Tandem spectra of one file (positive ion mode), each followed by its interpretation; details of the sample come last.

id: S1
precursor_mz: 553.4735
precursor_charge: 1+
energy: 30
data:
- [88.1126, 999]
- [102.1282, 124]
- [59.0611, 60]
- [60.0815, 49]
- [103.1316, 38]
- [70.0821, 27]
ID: Formula C36H60N2O2 ([M+H]+), rings plus double bonds: 8. No structure assigned. Observed at 876 s.
Peaks: 102.1282 C6H16N+; 88.1126 C5H14N+; 60.0815 C3H10N+; 59.0611 C2H7N2+

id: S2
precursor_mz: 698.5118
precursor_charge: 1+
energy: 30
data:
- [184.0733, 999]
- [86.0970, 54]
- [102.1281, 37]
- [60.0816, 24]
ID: Ion formula probably C39H73NO7P+. Class: Glycerophospholipids. Observed at 881 s.
Peaks: 184.0733 C5H15NO4P+; 86.0970 C5H12N+

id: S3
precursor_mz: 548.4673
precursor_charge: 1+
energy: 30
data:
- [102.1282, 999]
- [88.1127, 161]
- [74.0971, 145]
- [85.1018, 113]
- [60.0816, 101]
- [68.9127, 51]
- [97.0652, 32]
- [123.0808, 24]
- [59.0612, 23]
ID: Formula only (level 4): ion C34H62NO4+; adduct uncertain. Observed at 848 s.
Peaks: 85.1018 C6H13+

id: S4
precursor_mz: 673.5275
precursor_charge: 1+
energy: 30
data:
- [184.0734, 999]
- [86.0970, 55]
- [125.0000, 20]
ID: SM 32:2;O2, C37H73N2O6P, [M+H]+; sphingomyelin by its class-specific fragments. Observed at 873 s.
Peaks: 184.0734 C5H15NO4P+; 86.0970 C5H12N+

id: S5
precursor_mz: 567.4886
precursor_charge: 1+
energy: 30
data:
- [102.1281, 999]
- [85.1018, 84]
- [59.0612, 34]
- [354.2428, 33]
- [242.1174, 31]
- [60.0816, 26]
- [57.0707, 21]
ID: Best formula C37H62N2O2 as [M+H]+; not identified further. Observed at 878 s.
Peaks: 102.1281 C6H16N+; 85.1018 C6H13+

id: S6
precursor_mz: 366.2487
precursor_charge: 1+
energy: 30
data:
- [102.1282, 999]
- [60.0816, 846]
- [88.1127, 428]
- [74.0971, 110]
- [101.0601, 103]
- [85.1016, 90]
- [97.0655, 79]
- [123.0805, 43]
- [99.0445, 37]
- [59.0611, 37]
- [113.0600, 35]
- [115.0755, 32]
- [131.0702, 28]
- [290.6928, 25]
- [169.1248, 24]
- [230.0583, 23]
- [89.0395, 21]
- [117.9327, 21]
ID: Ion formula probably C17H36NO7+. Observed at 884 s.
Peaks: 123.0805 C8H11O+; 101.0601 C5H9O2+; 97.0655 C6H9O+; 85.1016 C6H13+

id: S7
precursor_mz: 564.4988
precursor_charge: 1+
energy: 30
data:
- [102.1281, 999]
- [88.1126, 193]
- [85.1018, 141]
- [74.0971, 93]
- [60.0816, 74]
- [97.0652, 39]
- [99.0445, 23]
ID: Precursor ion composition C35H66NO4+; no structure assigned. Observed at 884 s.
Peaks: 85.1018 C6H13+

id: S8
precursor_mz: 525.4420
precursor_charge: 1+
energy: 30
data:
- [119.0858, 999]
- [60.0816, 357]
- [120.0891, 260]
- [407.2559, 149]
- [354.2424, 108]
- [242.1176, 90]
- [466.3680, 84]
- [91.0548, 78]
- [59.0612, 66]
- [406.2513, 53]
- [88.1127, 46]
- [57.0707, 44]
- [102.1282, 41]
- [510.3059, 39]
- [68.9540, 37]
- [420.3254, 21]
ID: Formula C34H56N2O2 ([M+H]+), rings plus double bonds: 8. No structure assigned. Observed at 879 s.
Peaks: 466.3680 C31H48NO2+ (C3H9N lost); 354.2424 C23H32NO2+; 242.1176 C15H16NO2+; 119.0858 C9H11+; 102.1282 C6H16N+; 91.0548 C7H7+; 88.1127 C5H14N+; 60.0816 C3H10N+; 59.0612 C2H7N2+; 57.0707 C4H9+

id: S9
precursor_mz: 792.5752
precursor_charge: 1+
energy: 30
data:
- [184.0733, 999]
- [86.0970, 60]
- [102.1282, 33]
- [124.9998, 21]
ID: [M+H]+ of PC 34:1;O2, C42H82NO10P. Observed at 855 s.
Peaks: 184.0733 C5H15NO4P+; 86.0970 C5H12N+

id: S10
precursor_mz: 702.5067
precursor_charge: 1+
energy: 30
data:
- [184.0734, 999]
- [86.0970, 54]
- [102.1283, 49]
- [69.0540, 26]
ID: Level 3: PC 30:2 | C38H72NO8P | [M+H]+. Sum composition; the individual chains are not resolved. Observed at 894 s.
Peaks: 184.0734 C5H15NO4P+; 102.1283 C6H16N+; 86.0970 C5H12N+

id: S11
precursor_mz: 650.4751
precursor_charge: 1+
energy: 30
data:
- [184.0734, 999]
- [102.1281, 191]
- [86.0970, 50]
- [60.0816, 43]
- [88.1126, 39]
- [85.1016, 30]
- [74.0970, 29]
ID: Fragments are those of a phosphatidylcholine. Mass fits PC 26:0, C34H68NO8P, as [M+H]+. Observed at 874 s.
Peaks: 184.0734 C5H15NO4P+; 102.1281 C6H16N+; 86.0970 C5H12N+; 60.0816 C3H10N+

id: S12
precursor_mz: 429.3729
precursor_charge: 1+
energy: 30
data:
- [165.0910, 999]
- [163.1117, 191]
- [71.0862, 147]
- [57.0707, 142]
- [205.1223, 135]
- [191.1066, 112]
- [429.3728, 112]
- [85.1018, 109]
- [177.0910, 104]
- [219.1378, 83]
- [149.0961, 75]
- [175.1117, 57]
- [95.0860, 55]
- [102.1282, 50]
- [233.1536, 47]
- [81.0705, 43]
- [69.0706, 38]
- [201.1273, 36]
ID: Composition C29H49O2+; not identified further. Class: Prenol lipids. Observed at 899 s.
Peaks: 429.3728 C29H49O2+ (precursor); 233.1536 C15H21O2+; 219.1378 C14H19O2+; 205.1223 C13H17O2+; 191.1066 C12H15O2+; 177.0910 C11H13O2+; 175.1117 C12H15O+; 165.0910 C10H13O2+; 163.1117 C11H15O+; 149.0961 C10H13O+; 95.0860 C7H11+; 85.1018 C6H13+; 81.0705 C6H9+; 71.0862 C5H11+; 57.0707 C4H9+

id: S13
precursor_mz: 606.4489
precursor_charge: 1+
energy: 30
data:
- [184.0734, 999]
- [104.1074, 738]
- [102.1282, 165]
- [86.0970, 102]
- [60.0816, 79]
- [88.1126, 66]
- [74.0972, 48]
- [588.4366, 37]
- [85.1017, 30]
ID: Level 3: LPC 24:1 | C32H64NO7P | [M+H]+. Observed at 843 s.
Peaks: 184.0734 C5H15NO4P+; 104.1074 C5H14NO+; 102.1282 C6H16N+; 88.1126 C5H14N+; 86.0970 C5H12N+; 74.0972 C4H12N+; 60.0816 C3H10N+

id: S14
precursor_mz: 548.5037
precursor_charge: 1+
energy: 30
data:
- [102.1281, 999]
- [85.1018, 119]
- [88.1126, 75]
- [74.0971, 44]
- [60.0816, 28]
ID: Best formula C35H65NO3 as [M+H]+; not identified further. Observed at 899 s.
Peaks: 102.1281 C6H16N+; 88.1126 C5H14N+; 85.1018 C6H13+; 74.0971 C4H12N+

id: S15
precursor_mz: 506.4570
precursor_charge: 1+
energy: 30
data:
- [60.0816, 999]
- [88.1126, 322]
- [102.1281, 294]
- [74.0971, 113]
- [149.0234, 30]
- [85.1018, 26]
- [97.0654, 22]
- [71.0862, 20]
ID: Ion formula probably C32H60NO3+. Observed at 901 s.
Peaks: 102.1281 C6H16N+; 88.1126 C5H14N+; 74.0971 C4H12N+; 60.0816 C3H10N+

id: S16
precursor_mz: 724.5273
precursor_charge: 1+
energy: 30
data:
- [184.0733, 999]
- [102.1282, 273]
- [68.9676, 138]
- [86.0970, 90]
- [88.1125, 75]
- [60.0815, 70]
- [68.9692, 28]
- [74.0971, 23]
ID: Composition C41H75NO7P+; not identified further. Class: Glycerophospholipids. Observed at 890 s.
Peaks: 184.0733 C5H15NO4P+; 102.1282 C6H16N+; 88.1125 C5H14N+; 86.0970 C5H12N+; 60.0815 C3H10N+

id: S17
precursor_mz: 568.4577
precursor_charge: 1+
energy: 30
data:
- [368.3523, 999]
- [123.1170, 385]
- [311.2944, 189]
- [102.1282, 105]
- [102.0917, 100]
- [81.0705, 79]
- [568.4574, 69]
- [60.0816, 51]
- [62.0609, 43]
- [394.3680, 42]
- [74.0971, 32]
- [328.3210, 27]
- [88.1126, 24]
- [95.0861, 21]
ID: Composition C33H62NO6+; not identified further. Class: Fatty Acyls. Observed at 866 s.
Peaks: 568.4574 C33H62NO6+ (precursor); 394.3680 C25H48NO2+; 368.3523 C23H46NO2+; 311.2944 C20H39O2+; 123.1170 C9H15+; 102.1282 C6H16N+; 102.0917 C5H12NO+; 81.0705 C6H9+; 62.0609 C2H8NO+; 60.0816 C3H10N+

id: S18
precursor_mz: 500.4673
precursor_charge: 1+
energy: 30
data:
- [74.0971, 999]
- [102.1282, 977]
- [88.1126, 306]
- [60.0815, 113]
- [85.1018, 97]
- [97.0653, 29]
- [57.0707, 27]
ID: Formula only (level 4): ion C30H62NO4+; adduct uncertain. Observed at 900 s.
Peaks: 102.1282 C6H16N+; 88.1126 C5H14N+; 85.1018 C6H13+; 74.0971 C4H12N+; 60.0815 C3H10N+

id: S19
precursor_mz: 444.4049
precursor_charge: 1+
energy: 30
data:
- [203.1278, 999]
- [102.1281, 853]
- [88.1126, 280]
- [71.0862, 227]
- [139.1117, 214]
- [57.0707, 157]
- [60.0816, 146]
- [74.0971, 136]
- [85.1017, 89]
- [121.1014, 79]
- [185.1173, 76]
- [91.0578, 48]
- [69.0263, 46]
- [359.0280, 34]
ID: Composition C26H54NO4+; not identified further. Class: Fatty Acyls. Observed at 896 s.
Peaks: 203.1278 C10H19O4+; 185.1173 C10H17O3+; 139.1117 C9H15O+; 121.1014 C9H13+; 85.1017 C6H13+; 71.0862 C5H11+; 57.0707 C4H9+

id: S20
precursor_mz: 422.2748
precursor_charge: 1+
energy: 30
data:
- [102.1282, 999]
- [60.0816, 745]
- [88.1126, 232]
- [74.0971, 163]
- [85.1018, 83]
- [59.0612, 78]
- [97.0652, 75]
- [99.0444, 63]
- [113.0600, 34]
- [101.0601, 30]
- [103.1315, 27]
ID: The ion is best explained as C20H40NO8+. Observed at 855 s.
Peaks: 99.0444 C5H7O2+; 97.0652 C6H9O+; 85.1018 C6H13+

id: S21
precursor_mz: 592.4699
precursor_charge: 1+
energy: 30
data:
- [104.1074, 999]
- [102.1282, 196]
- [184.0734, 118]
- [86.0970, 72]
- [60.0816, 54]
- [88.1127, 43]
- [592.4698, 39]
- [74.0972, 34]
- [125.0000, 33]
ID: [M+H]+ of LPC O-24:1, C32H66NO6P. Observed at 907 s.
Peaks: 592.4698 C32H67NO6P+ (precursor); 184.0734 C5H15NO4P+; 104.1074 C5H14NO+; 102.1282 C6H16N+; 88.1127 C5H14N+; 86.0970 C5H12N+; 60.0816 C3H10N+

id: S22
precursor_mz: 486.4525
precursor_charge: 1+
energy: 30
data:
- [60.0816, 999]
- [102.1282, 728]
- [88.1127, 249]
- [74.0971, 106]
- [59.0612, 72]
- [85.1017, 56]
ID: Formula only (level 4): ion C29H60NO4+; adduct uncertain. Observed at 894 s.
Peaks: 102.1282 C6H16N+; 88.1127 C5H14N+; 85.1017 C6H13+; 74.0971 C4H12N+; 60.0816 C3H10N+

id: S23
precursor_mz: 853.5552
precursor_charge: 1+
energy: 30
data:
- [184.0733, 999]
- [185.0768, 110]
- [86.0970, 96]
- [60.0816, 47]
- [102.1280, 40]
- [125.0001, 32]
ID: Unassigned. Observed at 881 s.

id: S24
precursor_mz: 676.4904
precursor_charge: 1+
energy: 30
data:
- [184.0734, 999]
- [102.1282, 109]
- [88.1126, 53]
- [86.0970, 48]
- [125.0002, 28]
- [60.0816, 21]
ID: Level 3: PC 28:1 | C36H70NO8P | [M+H]+. Sum composition; the individual chains are not resolved. Observed at 886 s.
Peaks: 184.0734 C5H15NO4P+; 102.1282 C6H16N+; 88.1126 C5H14N+; 86.0970 C5H12N+

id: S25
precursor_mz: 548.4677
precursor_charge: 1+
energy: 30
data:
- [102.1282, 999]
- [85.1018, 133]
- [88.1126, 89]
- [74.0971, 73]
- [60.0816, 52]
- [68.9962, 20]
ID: Formula only (level 4): ion C34H62NO4+; adduct uncertain. Observed at 880 s.
Peaks: 85.1018 C6H13+

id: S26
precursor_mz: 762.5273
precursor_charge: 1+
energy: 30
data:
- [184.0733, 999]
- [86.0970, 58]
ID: Likely formula C40H76NO10P ([M+H]+, ion C40H77NO10P+). Class: Glycerophospholipids. Observed at 841 s.
Peaks: 184.0733 C5H15NO4P+; 86.0970 C5H12N+

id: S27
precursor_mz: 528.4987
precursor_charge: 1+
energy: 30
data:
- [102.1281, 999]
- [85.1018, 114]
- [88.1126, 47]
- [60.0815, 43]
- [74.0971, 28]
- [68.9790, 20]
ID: Ion formula probably C32H66NO4+. Class: Fatty Acyls. Observed at 893 s.
Peaks: 85.1018 C6H13+

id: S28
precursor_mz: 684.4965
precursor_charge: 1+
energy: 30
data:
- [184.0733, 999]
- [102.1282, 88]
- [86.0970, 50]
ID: [M+H]+ of PC O-30:4, C38H70NO7P (rule-based lipid annotation). Only the total of carbons and double bonds is known. Observed at 881 s.
Peaks: 184.0733 C5H15NO4P+; 102.1282 C6H16N+; 86.0970 C5H12N+

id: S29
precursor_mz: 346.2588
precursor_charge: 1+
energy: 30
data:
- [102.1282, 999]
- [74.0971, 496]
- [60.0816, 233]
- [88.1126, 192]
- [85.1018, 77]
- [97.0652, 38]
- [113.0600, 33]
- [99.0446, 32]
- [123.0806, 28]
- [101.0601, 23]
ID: Ion formula probably C18H36NO5+. Observed at 837 s.
Peaks: 102.1282 C6H16N+; 88.1126 C5H14N+; 85.1018 C6H13+; 74.0971 C4H12N+; 60.0816 C3H10N+

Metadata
Sample origin: Homo sapiens
MS platform: Thermo Q Exactive Orbitrap
Strain: MiaPaCa-2
Extract: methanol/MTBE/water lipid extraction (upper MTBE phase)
Material: pancreatic cancer cells
Run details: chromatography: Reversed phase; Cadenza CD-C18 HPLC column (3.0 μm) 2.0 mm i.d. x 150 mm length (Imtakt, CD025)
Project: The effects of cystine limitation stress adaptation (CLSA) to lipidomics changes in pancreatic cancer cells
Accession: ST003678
